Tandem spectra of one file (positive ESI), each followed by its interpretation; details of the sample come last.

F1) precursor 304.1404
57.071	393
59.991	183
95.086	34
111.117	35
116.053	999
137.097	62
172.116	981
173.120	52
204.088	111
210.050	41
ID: Ion C14H26NO2S2+, likely [M+H]+ of C14H25NO2S2; structure open. Confidence 0.93. RT 33.5 min.
Possible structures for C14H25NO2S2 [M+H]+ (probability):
  2,4-dioxopentan-3-yl N,N-dibutylcarbamodithioate, CCCCN(CCCC)C(=S)SC(C(C)=O)C(C)=O: 35%
  none of these: 65%

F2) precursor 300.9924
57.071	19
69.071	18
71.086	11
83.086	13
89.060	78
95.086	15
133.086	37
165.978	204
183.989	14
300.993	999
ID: Ion C14H9N2S3+, likely [M+H]+ of C14H8N2S3; structure open. Confidence 0.94. RT 33.5 min.
Possible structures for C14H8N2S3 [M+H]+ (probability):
  2-(1,3-benzothiazol-2-ylsulfanyl)-1,3-benzothiazole, c1ccc2sc(Sc3nc4ccccc4s3)nc2c1: 19%
  1-isothiocyanato-4-(4-isothiocyanatophenyl)sulfanylbenzene, S=C=Nc1ccc(Sc2ccc(N=C=S)cc2)cc1: 8%
  none of these: 73%

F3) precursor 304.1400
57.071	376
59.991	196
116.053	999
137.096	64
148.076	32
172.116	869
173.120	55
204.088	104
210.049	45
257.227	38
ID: Ion C14H26NO2S2+, likely [M+H]+ of C14H25NO2S2; structure open. Confidence 0.93. RT 33.5 min.
Possible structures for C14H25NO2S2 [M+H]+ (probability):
  2,4-dioxopentan-3-yl N,N-dibutylcarbamodithioate, CCCCN(CCCC)C(=S)SC(C(C)=O)C(C)=O: 35%
  none of these: 65%

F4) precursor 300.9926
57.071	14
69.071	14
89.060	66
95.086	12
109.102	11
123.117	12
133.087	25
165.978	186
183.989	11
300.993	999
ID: Ion C14H9N2S3+, likely [M+H]+ of C14H8N2S3; structure open. Confidence 0.95. RT 33.5 min.
Possible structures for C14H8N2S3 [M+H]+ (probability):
  2-(1,3-benzothiazol-2-ylsulfanyl)-1,3-benzothiazole, c1ccc2sc(Sc3nc4ccccc4s3)nc2c1: 19%
  1-isothiocyanato-4-(4-isothiocyanatophenyl)sulfanylbenzene, S=C=Nc1ccc(Sc2ccc(N=C=S)cc2)cc1: 8%
  none of these: 73%

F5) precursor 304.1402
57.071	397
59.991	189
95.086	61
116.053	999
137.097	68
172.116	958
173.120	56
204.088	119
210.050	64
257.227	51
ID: Ion C14H26NO2S2+, likely [M+H]+ of C14H25NO2S2; structure open. Confidence 0.93. RT 33.5 min.
Possible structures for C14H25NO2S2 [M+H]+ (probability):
  2,4-dioxopentan-3-yl N,N-dibutylcarbamodithioate, CCCCN(CCCC)C(=S)SC(C(C)=O)C(C)=O: 35%
  none of these: 65%

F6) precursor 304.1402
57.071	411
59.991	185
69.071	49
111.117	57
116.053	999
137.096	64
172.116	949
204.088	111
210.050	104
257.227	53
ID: Ion C14H26NO2S2+, likely [M+H]+ of C14H25NO2S2; structure open. Confidence 0.93. RT 33.6 min.
Possible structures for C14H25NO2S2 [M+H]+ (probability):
  2,4-dioxopentan-3-yl N,N-dibutylcarbamodithioate, CCCCN(CCCC)C(=S)SC(C(C)=O)C(C)=O: 35%
  none of these: 65%

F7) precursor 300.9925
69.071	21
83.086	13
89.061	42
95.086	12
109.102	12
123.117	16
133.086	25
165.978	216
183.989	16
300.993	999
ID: Ion C14H9N2S3+, likely [M+H]+ of C14H8N2S3; structure open. Confidence 0.96. RT 33.6 min.
Possible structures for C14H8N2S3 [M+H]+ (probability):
  2-(1,3-benzothiazol-2-ylsulfanyl)-1,3-benzothiazole, c1ccc2sc(Sc3nc4ccccc4s3)nc2c1: 19%
  1-isothiocyanato-4-(4-isothiocyanatophenyl)sulfanylbenzene, S=C=Nc1ccc(Sc2ccc(N=C=S)cc2)cc1: 8%
  none of these: 73%

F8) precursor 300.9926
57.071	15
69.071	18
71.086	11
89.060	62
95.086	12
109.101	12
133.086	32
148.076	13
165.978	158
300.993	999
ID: Ion C14H9N2S3+, likely [M+H]+ of C14H8N2S3; structure open. Confidence 0.94. RT 33.6 min.
Possible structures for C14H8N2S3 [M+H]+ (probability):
  2-(1,3-benzothiazol-2-ylsulfanyl)-1,3-benzothiazole, c1ccc2sc(Sc3nc4ccccc4s3)nc2c1: 19%
  1-isothiocyanato-4-(4-isothiocyanatophenyl)sulfanylbenzene, S=C=Nc1ccc(Sc2ccc(N=C=S)cc2)cc1: 8%
  none of these: 73%

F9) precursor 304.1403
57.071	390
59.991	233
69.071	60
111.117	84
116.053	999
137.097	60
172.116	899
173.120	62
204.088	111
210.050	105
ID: Ion C14H26NO2S2+, likely [M+H]+ of C14H25NO2S2; structure open. Confidence 0.93. RT 33.6 min.
Possible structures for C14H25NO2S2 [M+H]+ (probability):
  2,4-dioxopentan-3-yl N,N-dibutylcarbamodithioate, CCCCN(CCCC)C(=S)SC(C(C)=O)C(C)=O: 35%
  none of these: 65%

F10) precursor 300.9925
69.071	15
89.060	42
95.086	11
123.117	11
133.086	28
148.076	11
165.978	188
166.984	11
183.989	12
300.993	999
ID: Ion C14H9N2S3+, likely [M+H]+ of C14H8N2S3; structure open. Confidence 0.96. RT 33.6 min.
Possible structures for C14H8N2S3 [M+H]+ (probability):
  2-(1,3-benzothiazol-2-ylsulfanyl)-1,3-benzothiazole, c1ccc2sc(Sc3nc4ccccc4s3)nc2c1: 19%
  1-isothiocyanato-4-(4-isothiocyanatophenyl)sulfanylbenzene, S=C=Nc1ccc(Sc2ccc(N=C=S)cc2)cc1: 8%
  none of these: 73%

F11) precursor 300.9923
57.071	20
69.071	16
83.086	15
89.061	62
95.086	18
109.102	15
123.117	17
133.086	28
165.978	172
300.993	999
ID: Ion C14H9N2S3+, likely [M+H]+ of C14H8N2S3; structure open. Confidence 0.93. RT 33.6 min.
Possible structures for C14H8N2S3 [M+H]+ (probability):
  2-(1,3-benzothiazol-2-ylsulfanyl)-1,3-benzothiazole, c1ccc2sc(Sc3nc4ccccc4s3)nc2c1: 19%
  1-isothiocyanato-4-(4-isothiocyanatophenyl)sulfanylbenzene, S=C=Nc1ccc(Sc2ccc(N=C=S)cc2)cc1: 8%
  none of these: 73%

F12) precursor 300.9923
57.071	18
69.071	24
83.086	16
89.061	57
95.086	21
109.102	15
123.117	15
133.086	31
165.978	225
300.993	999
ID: Ion C14H9N2S3+, likely [M+H]+ of C14H8N2S3; structure open. Confidence 0.95. RT 33.7 min.
Possible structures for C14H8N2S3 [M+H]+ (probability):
  2-(1,3-benzothiazol-2-ylsulfanyl)-1,3-benzothiazole, c1ccc2sc(Sc3nc4ccccc4s3)nc2c1: 19%
  1-isothiocyanato-4-(4-isothiocyanatophenyl)sulfanylbenzene, S=C=Nc1ccc(Sc2ccc(N=C=S)cc2)cc1: 8%
  none of these: 73%

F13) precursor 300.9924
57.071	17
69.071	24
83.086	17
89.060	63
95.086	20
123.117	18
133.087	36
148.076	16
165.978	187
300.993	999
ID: Ion C14H9N2S3+, likely [M+H]+ of C14H8N2S3; structure open. Confidence 0.93. RT 33.7 min.
Possible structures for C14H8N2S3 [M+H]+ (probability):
  2-(1,3-benzothiazol-2-ylsulfanyl)-1,3-benzothiazole, c1ccc2sc(Sc3nc4ccccc4s3)nc2c1: 19%
  1-isothiocyanato-4-(4-isothiocyanatophenyl)sulfanylbenzene, S=C=Nc1ccc(Sc2ccc(N=C=S)cc2)cc1: 8%
  none of these: 73%

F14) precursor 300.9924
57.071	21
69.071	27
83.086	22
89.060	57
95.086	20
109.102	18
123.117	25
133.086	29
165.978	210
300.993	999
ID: Ion C14H9N2S3+, likely [M+H]+ of C14H8N2S3; structure open. Confidence 0.94. RT 33.7 min.
Possible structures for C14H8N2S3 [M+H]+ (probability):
  2-(1,3-benzothiazol-2-ylsulfanyl)-1,3-benzothiazole, c1ccc2sc(Sc3nc4ccccc4s3)nc2c1: 19%
  1-isothiocyanato-4-(4-isothiocyanatophenyl)sulfanylbenzene, S=C=Nc1ccc(Sc2ccc(N=C=S)cc2)cc1: 8%
  none of these: 73%

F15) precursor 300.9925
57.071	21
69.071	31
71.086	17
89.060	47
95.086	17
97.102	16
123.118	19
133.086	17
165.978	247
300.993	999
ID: Ion C14H9N2S3+, likely [M+H]+ of C14H8N2S3; structure open. Confidence 0.94. RT 33.8 min.
Possible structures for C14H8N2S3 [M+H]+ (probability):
  2-(1,3-benzothiazol-2-ylsulfanyl)-1,3-benzothiazole, c1ccc2sc(Sc3nc4ccccc4s3)nc2c1: 19%
  1-isothiocyanato-4-(4-isothiocyanatophenyl)sulfanylbenzene, S=C=Nc1ccc(Sc2ccc(N=C=S)cc2)cc1: 8%
  none of these: 73%

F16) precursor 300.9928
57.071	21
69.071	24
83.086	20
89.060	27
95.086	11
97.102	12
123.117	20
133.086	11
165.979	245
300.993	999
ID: Ion C14H9N2S3+, likely [M+H]+ of C14H8N2S3; structure open. Confidence 0.94. RT 33.8 min.
Possible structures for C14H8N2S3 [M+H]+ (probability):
  2-(1,3-benzothiazol-2-ylsulfanyl)-1,3-benzothiazole, c1ccc2sc(Sc3nc4ccccc4s3)nc2c1: 19%
  1-isothiocyanato-4-(4-isothiocyanatophenyl)sulfanylbenzene, S=C=Nc1ccc(Sc2ccc(N=C=S)cc2)cc1: 8%
  none of these: 73%

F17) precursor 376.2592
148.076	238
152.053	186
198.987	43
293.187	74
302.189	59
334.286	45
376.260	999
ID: Unknown. RT 33.9 min.

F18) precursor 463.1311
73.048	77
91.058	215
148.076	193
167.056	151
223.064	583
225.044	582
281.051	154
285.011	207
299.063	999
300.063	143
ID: [M+H-2H2O]+ of C23H25F3N2O5S; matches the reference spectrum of CC1CN(c2ccc(OC(F)(F)F)cc2)CC(C)N1S(=O)(=O)c1cccc2c1CC(C(=O)O)C2. RT 33.9 min.

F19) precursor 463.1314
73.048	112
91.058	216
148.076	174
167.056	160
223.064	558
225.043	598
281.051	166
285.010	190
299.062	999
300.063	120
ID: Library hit: CC1CN(c2ccc(OC(F)(F)F)cc2)CC(C)N1S(=O)(=O)c1cccc2c1CC(C(=O)O)C2; C23H25F3N2O5S; [M+H-2H2O]+. RT 33.9 min.

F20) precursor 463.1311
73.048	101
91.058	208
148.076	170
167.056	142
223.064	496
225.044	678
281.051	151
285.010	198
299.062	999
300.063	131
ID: C23H25F3N2O5S, [M+H-2H2O]+, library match (level 2). SMILES CC1CN(c2ccc(OC(F)(F)F)cc2)CC(C)N1S(=O)(=O)c1cccc2c1CC(C(=O)O)C2. RT 34.0 min.

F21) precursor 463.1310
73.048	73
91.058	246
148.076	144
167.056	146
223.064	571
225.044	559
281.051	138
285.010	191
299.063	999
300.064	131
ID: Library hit: CC1CN(c2ccc(OC(F)(F)F)cc2)CC(C)N1S(=O)(=O)c1cccc2c1CC(C(=O)O)C2; C23H25F3N2O5S; [M+H-2H2O]+. RT 34.0 min.

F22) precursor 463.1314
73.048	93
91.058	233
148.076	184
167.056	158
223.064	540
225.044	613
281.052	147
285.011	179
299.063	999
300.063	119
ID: [M+H-2H2O]+ of C23H25F3N2O5S; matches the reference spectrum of CC1CN(c2ccc(OC(F)(F)F)cc2)CC(C)N1S(=O)(=O)c1cccc2c1CC(C(=O)O)C2. RT 34.0 min.

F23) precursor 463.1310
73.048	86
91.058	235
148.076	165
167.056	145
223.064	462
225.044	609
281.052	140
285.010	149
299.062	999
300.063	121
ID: [M+H-2H2O]+ of C23H25F3N2O5S; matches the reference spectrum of CC1CN(c2ccc(OC(F)(F)F)cc2)CC(C)N1S(=O)(=O)c1cccc2c1CC(C(=O)O)C2. RT 34.0 min.

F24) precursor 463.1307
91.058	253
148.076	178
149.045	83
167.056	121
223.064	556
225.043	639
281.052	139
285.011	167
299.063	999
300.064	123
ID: Level 2: C23H25F3N2O5S | [M+H-2H2O]+ | CC1CN(c2ccc(OC(F)(F)F)cc2)CC(C)N1S(=O)(=O)c1cccc2c1CC(C(=O)O)C2. RT 34.0 min.

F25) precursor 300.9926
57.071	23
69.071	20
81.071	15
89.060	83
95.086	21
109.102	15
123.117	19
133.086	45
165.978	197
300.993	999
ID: Ion C14H9N2S3+, likely [M+H]+ of C14H8N2S3; structure open. Confidence 0.94. RT 34.2 min.
Possible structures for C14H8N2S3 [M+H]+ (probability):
  2-(1,3-benzothiazol-2-ylsulfanyl)-1,3-benzothiazole, c1ccc2sc(Sc3nc4ccccc4s3)nc2c1: 19%
  1-isothiocyanato-4-(4-isothiocyanatophenyl)sulfanylbenzene, S=C=Nc1ccc(Sc2ccc(N=C=S)cc2)cc1: 8%
  none of these: 73%

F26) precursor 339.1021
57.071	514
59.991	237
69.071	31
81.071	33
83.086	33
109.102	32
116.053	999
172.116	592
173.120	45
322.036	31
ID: Ion C16H23N2S3+, likely [M+H]+ of C16H22N2S3; structure open. Likely class: Benzothiazoles. Confidence 0.99. RT 34.3 min.
Possible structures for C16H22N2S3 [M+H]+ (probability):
  CC(C)CN(CC(C)C)C(=S)Sc1nc2ccccc2s1: 30%
  CCCCN(CCCC)C(=S)Sc1nc2ccccc2s1 (in silico): 10%
  none of these: 60%

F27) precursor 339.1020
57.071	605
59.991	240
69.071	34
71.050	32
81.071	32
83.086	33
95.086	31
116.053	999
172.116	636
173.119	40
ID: Ion C16H23N2S3+, likely [M+H]+ of C16H22N2S3; structure open. Likely class: Benzothiazoles. Confidence 0.99. RT 34.4 min.
Possible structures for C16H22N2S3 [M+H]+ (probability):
  CC(C)CN(CC(C)C)C(=S)Sc1nc2ccccc2s1: 30%
  CCCCN(CCCC)C(=S)Sc1nc2ccccc2s1 (in silico): 10%
  none of these: 60%

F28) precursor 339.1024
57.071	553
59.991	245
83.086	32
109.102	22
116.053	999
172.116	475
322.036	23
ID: Ion C16H23N2S3+, likely [M+H]+ of C16H22N2S3; structure open. Likely class: Benzothiazoles. Confidence 0.99. RT 34.4 min.
Possible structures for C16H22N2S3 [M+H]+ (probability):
  CC(C)CN(CC(C)C)C(=S)Sc1nc2ccccc2s1: 30%
  CCCCN(CCCC)C(=S)Sc1nc2ccccc2s1 (in silico): 10%
  none of these: 60%

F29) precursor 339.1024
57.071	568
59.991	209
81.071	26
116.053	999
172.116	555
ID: Ion C16H23N2S3+, likely [M+H]+ of C16H22N2S3; structure open. Likely class: Benzothiazoles. Confidence 1.00. RT 34.4 min.
Possible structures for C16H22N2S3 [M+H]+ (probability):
  CC(C)CN(CC(C)C)C(=S)Sc1nc2ccccc2s1: 30%
  CCCCN(CCCC)C(=S)Sc1nc2ccccc2s1 (in silico): 10%
  none of these: 60%

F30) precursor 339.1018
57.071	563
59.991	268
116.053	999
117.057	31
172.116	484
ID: Ion C16H23N2S3+, likely [M+H]+ of C16H22N2S3; structure open. Likely class: Benzothiazoles. Confidence 1.00. RT 34.4 min.
Possible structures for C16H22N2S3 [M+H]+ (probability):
  CC(C)CN(CC(C)C)C(=S)Sc1nc2ccccc2s1: 30%
  CCCCN(CCCC)C(=S)Sc1nc2ccccc2s1 (in silico): 10%
  none of these: 60%

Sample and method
Source given for the study: environmental samples
Method: hydroxyl derivatization
Material: fracking fluid
Dataset: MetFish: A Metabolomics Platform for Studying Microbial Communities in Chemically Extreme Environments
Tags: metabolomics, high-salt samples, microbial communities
